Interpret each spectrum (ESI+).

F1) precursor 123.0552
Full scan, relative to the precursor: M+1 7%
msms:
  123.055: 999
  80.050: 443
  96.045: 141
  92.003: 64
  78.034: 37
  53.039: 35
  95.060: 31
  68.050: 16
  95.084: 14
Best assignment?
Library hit: Nicotinamide; C6H6N2O; [M+H]+; c1ncccc1C(N)=O. Retention time: 3.8 min. Collision energy 53.
Peak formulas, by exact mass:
  m/z 123.055 precursor
  m/z 96.045 C5H6NO+ (HCN lost)
  m/z 80.050 C5H6N+ (HNCO lost)
  m/z 78.034 C5H4N+ (CH3NO lost)
  m/z 68.050 C4H6N+ (C2HNO lost)
  m/z 53.039 C4H5+ (C2H2N2O lost)

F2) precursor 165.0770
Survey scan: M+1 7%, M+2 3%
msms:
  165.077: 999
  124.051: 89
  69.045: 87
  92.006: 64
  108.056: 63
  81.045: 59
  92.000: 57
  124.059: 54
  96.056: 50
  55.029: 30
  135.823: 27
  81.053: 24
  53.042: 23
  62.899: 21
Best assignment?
The ion is C7H9N4O+. Confidence 1.00. Retention time: 3.8 min. Collision energy 53.
Peak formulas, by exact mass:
  m/z 165.077 precursor
  m/z 124.051 C5H6N3O+ (C2H3N lost)
  m/z 108.056 C5H6N3+ (C2H3NO lost)
  m/z 96.056 C4H6N3+ (C3H3NO lost)
  m/z 92.000 C4N2O+•
  m/z 81.045 C4H5N2+ (C3H4N2O lost)
  m/z 69.045 C3H5N2+ (C4H4N2O lost)
  m/z 55.029 C2H3N2+

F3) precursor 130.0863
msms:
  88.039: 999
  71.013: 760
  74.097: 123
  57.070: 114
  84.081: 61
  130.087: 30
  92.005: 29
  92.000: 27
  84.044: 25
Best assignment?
C6H12NO2+; most likely C6H11NO2 as [M+H]+. No structure assigned. Confidence 0.95. Retention time: 3.5 min. Collision energy 53.
Chance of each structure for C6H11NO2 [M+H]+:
  CC(C)NC(=O)C=CO (in silico), p=9%
  3-propoxyprop-2-enamide, CCCOC=CC(N)=O, p=3%
  3-hydroxy-N-propylprop-2-enamide, CCCNC(=O)C=CO, p=3%
  something else, p=85%
Peak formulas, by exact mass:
  m/z 130.087 precursor
  m/z 88.039 C3H6NO2+ (C3H6 lost)
  m/z 84.081 C5H10N+ (CH2O2 lost)
  m/z 74.097 C4H12N+ (C2O2 lost)
  m/z 71.013 C3H3O2+ (C3H9N lost)
  m/z 57.070 C4H9+ (C2H3NO2 lost)

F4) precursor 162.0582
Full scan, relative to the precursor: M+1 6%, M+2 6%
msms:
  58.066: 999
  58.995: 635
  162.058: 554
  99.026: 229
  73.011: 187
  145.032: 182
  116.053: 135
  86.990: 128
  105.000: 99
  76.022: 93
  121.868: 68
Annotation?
C6H12NO2S+; most likely C6H11NO2S as [M+H]+. No structure assigned. Confidence 1.00. Retention time: 3.8 min. Collision energy 53.
Chance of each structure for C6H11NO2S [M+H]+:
  CC1(C)NC(C(=O)O)CS1, p=29%
  2-ethyl-1,3-thiazolidine-4-carboxylic acid, CCC1NC(C(=O)O)CS1, p=24%
  6-methylthiomorpholine-3-carboxylic acid, CC1CNC(C(=O)O)CS1, p=4%
  something else, p=43%
Peak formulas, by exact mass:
  m/z 162.058 precursor
  m/z 145.032 C6H9O2S+ (NH3 lost)
  m/z 116.053 C5H10NS+ (CH2O2 lost)
  m/z 105.000 C3H5O2S+ (C3H7N lost)
  m/z 99.026 C5H7S+ (CH5NO2 lost)
  m/z 86.990 C3H3OS+ (C3H9NO lost)
  m/z 76.022 C2H6NS+ (C4H6O2 lost)
  m/z 73.011 C3H5S+ (C3H7NO2 lost)
  m/z 58.995 C2H3S+
  m/z 58.066 C3H8N+

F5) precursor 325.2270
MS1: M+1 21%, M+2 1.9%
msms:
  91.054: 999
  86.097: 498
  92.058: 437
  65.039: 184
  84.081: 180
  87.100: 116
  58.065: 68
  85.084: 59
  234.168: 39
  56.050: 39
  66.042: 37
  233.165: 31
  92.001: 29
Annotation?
C21H29N2O, seen as [M]+; assigned to Denatonium, CC[N+](CC)(CC(=O)Nc1c(C)cccc1C)Cc1ccccc1. Confidence 0.92. Retention time: 3.5 min. Collision energy 53.
Chance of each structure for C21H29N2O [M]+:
  Denatonium, CC[N+](CC)(CC(=O)Nc1c(C)cccc1C)Cc1ccccc1, p=92%
  something else, p=8%
Peak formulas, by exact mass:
  m/z 91.054 C7H7+ benzyl/tropylium
  m/z 86.097 C5H12N+
  m/z 84.081 C5H10N+
  m/z 65.039 C5H5+
  m/z 58.065 C3H8N+

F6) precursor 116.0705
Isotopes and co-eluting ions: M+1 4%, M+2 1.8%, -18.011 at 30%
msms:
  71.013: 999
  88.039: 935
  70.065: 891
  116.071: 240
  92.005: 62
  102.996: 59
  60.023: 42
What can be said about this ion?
C5H10NO2+; most likely C5H9NO2 as [M+H]+. No structure assigned. Confidence 0.97. Retention time: 3.8 min. Collision energy 53.
Peak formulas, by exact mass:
  m/z 116.071 precursor
  m/z 88.039 C3H6NO2+ (C2H4 lost)
  m/z 71.013 C3H3O2+ (C2H7N lost)
  m/z 70.065 C4H8N+ (CH2O2 lost)

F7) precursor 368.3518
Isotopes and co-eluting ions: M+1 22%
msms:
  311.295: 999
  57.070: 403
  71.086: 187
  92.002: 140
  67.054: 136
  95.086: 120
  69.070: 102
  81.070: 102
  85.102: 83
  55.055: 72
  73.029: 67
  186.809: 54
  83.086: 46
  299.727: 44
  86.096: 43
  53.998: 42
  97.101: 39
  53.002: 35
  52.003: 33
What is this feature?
Best ion formula, uncertain: C23H46NO2+. Confidence 0.59. Retention time: 3.6 min. Collision energy 53.
Peak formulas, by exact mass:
  m/z 311.295 C20H39O2+ (C3H7N lost)
  m/z 95.086 C7H11+
  m/z 86.096 C5H12N+
  m/z 85.102 C6H13+
  m/z 83.086 C6H11+
  m/z 81.070 C6H9+
  m/z 73.029 C3H5O2+
  m/z 71.086 C5H11+
  m/z 69.070 C5H9+
  m/z 67.054 C5H7+
  m/z 57.070 C4H9+
  m/z 55.055 C4H7+
  m/z 53.998 C2NO+

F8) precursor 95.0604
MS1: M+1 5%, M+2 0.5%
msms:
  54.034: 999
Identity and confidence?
The ion is C5H7N2+. Possibly formed in the source. Confidence 1.00. Retention time: 3.9 min. Collision energy 53.
Peak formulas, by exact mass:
  m/z 54.034 C3H4N+ (C2H3N lost)

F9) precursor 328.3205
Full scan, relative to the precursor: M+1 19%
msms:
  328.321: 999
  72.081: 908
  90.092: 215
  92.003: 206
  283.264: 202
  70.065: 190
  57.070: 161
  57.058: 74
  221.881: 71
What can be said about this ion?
C20H42NO2+; most likely C20H41NO2 as [M+H]+. No structure assigned. Likely class: Fatty Acyls. Confidence 0.98. Retention time: 3.8 min. Collision energy 53.
Chance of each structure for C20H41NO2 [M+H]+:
  2-(dimethylamino)ethyl hexadecanoate, CCCCCCCCCCCCCCCC(=O)OCCN(C)C, p=16%
  1-(dimethylamino)ethyl hexadecanoate, CCCCCCCCCCCCCCCC(=O)OC(C)N(C)C, p=9%
  something else, p=75%
Peak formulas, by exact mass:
  m/z 328.321 precursor
  m/z 283.264 C18H35O2+ (C2H7N lost)
  m/z 90.092 C4H12NO+
  m/z 72.081 C4H10N+
  m/z 70.065 C4H8N+
  m/z 57.070 C4H9+

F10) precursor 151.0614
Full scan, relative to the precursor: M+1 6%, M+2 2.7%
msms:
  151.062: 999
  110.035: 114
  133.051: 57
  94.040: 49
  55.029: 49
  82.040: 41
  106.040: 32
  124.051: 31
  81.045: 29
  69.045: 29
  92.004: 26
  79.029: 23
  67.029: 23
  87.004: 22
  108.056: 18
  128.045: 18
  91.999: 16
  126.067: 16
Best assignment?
The ion is C6H7N4O+. Confidence 1.00. Retention time: 3.7 min. Collision energy 53.
Peak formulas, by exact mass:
  m/z 151.062 precursor
  m/z 133.051 C6H5N4+ (H2O lost)
  m/z 124.051 C5H6N3O+ (HCN lost)
  m/z 110.035 C4H4N3O+ (C2H3N lost)
  m/z 108.056 C5H6N3+ (HNCO lost)
  m/z 106.040 C5H4N3+ (CH3NO lost)
  m/z 94.040 C4H4N3+ (C2H3NO lost)
  m/z 82.040 C3H4N3+ (C3H3NO lost)
  m/z 81.045 C4H5N2+ (C2H2N2O lost)
  m/z 79.029 C4H3N2+ (C2H4N2O lost)
  m/z 69.045 C3H5N2+ (C3H2N2O lost)
  m/z 67.029 C3H3N2+ (C3H4N2O lost)
  m/z 55.029 C2H3N2+ (C4H4N2O lost)

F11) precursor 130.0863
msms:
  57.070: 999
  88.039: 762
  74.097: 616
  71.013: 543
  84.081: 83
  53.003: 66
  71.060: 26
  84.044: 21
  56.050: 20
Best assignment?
C6H12NO2+; most likely C6H11NO2 as [M+H]+. No structure assigned. Confidence 0.90. Retention time: 3.9 min. Collision energy 53.
Chance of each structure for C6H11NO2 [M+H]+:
  CC(C)NC(=O)C=CO (in silico), p=9%
  3-propoxyprop-2-enamide, CCCOC=CC(N)=O, p=3%
  3-hydroxy-N-propylprop-2-enamide, CCCNC(=O)C=CO, p=3%
  something else, p=85%
Peak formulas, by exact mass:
  m/z 88.039 C3H6NO2+ (C3H6 lost)
  m/z 84.081 C5H10N+ (CH2O2 lost)
  m/z 74.097 C4H12N+ (C2O2 lost)
  m/z 71.013 C3H3O2+ (C3H9N lost)
  m/z 57.070 C4H9+ (C2H3NO2 lost)
  m/z 53.003 C3HO+ (C3H11NO lost)

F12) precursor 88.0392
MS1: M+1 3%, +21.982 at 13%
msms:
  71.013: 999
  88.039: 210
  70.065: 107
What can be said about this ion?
The ion is C3H6NO2+. Confidence 1.00. Retention time: 3.7 min. Collision energy 53.
Peak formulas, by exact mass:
  m/z 88.039 precursor
  m/z 71.013 C3H3O2+ (NH3 lost)

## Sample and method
Source: Mus musculus
Mass spectrometer: Thermo Q Exactive Orbitrap
Preparation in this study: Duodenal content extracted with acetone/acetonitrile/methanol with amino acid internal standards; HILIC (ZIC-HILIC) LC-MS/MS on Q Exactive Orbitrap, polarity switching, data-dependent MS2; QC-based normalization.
Sample: time: 4 h after injection; dose: 3 µg per mouse; treatment: intracerebroventricular leptin; material: duodenum intestinal content; sample source: Intestinal content
Title: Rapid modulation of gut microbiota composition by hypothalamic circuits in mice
